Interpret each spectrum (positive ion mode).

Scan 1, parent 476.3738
67.0551   46 "C5H7+" / 81.0706   74 "C6H9+" / 93.0705   78 "C7H9+" / 95.0861   69 "C7H11+" / 105.0704   100 "C8H9+" / 107.0860   85 "C8H11+" / 109.1018   44 "C8H13+" / 119.0859   63 "C9H11+" / 121.1017   63 "C9H13+" / 133.1014   66 "C10H13+" / 145.1014   59 "C11H13+" / 335.2588   67 "C21H35O3+" / 441.3368   92 "C29H45O3+" / 458.3358   95
Annotation?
Composition C29H50NO4+; not identified further. Likely class: Prenol lipids. Estimated probability 1.00. Energy setting: 27.5.

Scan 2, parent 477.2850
55.0552   73 "C4H7+" / 67.0551   60 "C5H7+" / 79.0550   80 "C6H7+" / 81.0342   54 "C5H5O+" / 81.0706   59 "C6H9+" / 83.0862   43 "C6H11+" / 91.0549   63 "C7H7+" / 97.1018   55 "C7H13+" / 105.0704   40 "C8H9+" / 107.0496   46 "C7H7O+" / 367.2271   64 "C24H31O3+" / 385.2377   92 "C24H33O4+" / 459.2741   100 "C27H39O6+" / 477.2862   67 "C27H41O7+ (precursor)"
Which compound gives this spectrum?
Composition C27H41O7+; not identified further. Estimated probability 0.95. Energy setting: 27.5.

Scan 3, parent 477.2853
55.0552   81 "C4H7+" / 67.0551   89 "C5H7+" / 79.0550   94 "C6H7+" / 81.0342   89 "C5H5O+" / 81.0706   79 "C6H9+" / 83.0862   55 "C6H11+" / 91.0549   98 "C7H7+" / 93.0705   52 "C7H9+" / 105.0704   69 "C8H9+" / 193.1225   76 "C12H17O2+" / 367.2274   51 "C24H31O3+" / 385.2376   100 "C24H33O4+" / 459.2745   88 "C27H39O6+" / 477.2844   91 "C27H41O7+ (precursor)"
Which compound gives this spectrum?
Composition C27H41O7+; not identified further. Estimated probability 0.95. Energy setting: 27.5.

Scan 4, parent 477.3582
55.0551   8 "C4H7+" / 81.0705   9 "C6H9+" / 95.0862   9 "C7H11+" / 107.0860   9 "C8H11+" / 109.1016   9 "C8H13+" / 121.1015   8 "C9H13+" / 133.1014   10 "C10H13+" / 151.0756   11 "C9H11O2+" / 187.1481   10 "C14H19+" / 205.1588   9 "C14H21O+" / 221.1537   16 "C14H21O2+" / 389.2690   40 "C24H37O4+" / 459.3470   100 "C29H47O4+" / 477.3572   12 "C29H49O5+ (precursor)"
Which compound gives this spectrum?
Formula only (level 4): ion C29H49O5+; adduct uncertain. Energy setting: 27.5.

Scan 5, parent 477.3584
81.0706   67 "C6H9+" / 93.0705   63 "C7H9+" / 95.0862   68 "C7H11+" / 105.0704   75 "C8H9+" / 107.0861   75 "C8H11+" / 119.0858   87 "C9H11+" / 121.1017   59 "C9H13+" / 131.0858   45 "C10H11+" / 133.1014   65 "C10H13+" / 145.1014   54 "C11H13+" / 147.1169   49 "C11H15+" / 389.2689   58 / 441.3377   59 "C29H45O3+" / 459.3476   100 "C29H47O4+"
What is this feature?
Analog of Platicodigenin (CC1(C)CCC2(C(=O)O)C(O)CC3(C)C(=CCC4C5(C)CC(O)C(O)C(CO)(CO)C5CCC43C)C2C1); mass difference -43.9898, -CO2. Formula C29H48O5, [M+H]+. Likely change: a carboxyl group missing. Treat the relationship as a lead only. Energy setting: 27.5.

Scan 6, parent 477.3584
81.0706   67 "C6H9+" / 93.0705   63 "C7H9+" / 95.0862   68 "C7H11+" / 105.0704   75 "C8H9+" / 107.0861   75 "C8H11+" / 119.0858   87 "C9H11+" / 121.1017   59 "C9H13+" / 131.0858   45 "C10H11+" / 133.1014   65 "C10H13+" / 145.1014   54 "C11H13+" / 147.1169   49 "C11H15+" / 389.2689   58 / 441.3377   59 "C29H45O3+" / 459.3476   100 "C29H47O4+"
Annotation?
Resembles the [M+H]+ spectrum of Platicodigenin (CC1(C)CCC2(C(=O)O)C(O)CC3(C)C(=CCC4C5(C)CC(O)C(O)C(CO)(CO)C5CCC43C)C2C1, m/z 521.3473); the precursor differs by -CO2. Formula C29H48O5, [M+H]+. Probably a carboxyl group missing; the site is not known. The scaffold is a hypothesis. Energy setting: 27.5.

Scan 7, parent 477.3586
55.0552   77 "C4H7+" / 67.0551   78 "C5H7+" / 79.0550   74 "C6H7+" / 81.0343   75 "C5H5O+" / 81.0707   97 "C6H9+" / 91.0549   73 "C7H7+" / 93.0705   75 "C7H9+" / 95.0861   71 "C7H11+" / 105.0704   100 "C8H9+" / 107.0861   73 "C8H11+" / 119.0860   69 "C9H11+" / 131.0858   50 "C10H11+" / 147.1170   51 "C11H15+" / 385.2382   80
What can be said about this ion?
Composition C29H49O5+; not identified further. Estimated probability 0.99. Energy setting: 27.5.

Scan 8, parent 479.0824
85.0291   9 "C4H5O2+" / 113.0239   5 "C5H5O3+" / 137.0236   4 "C7H5O3+" / 153.0186   4 "C7H5O4+" / 229.0499   5 "C13H9O4+" / 303.0502   100 "C15H11O7+"
Identity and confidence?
[M+H]+ of Quercetin-3-O-glucuronide (C21H18O13); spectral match. O=C(O)C1OC(Oc2c(-c3ccc(O)c(O)c3)oc3cc(O)cc(O)c3c2=O)C(O)C(O)C1O Stereochemistry is not determined. Energy setting: 27.5.

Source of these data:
Source given for the study: Rosa multiflora
Mass spectrometer: Q Exactive
Project: Reference metabolome of Rosa multiflora, several tissues, redundant spectra removed
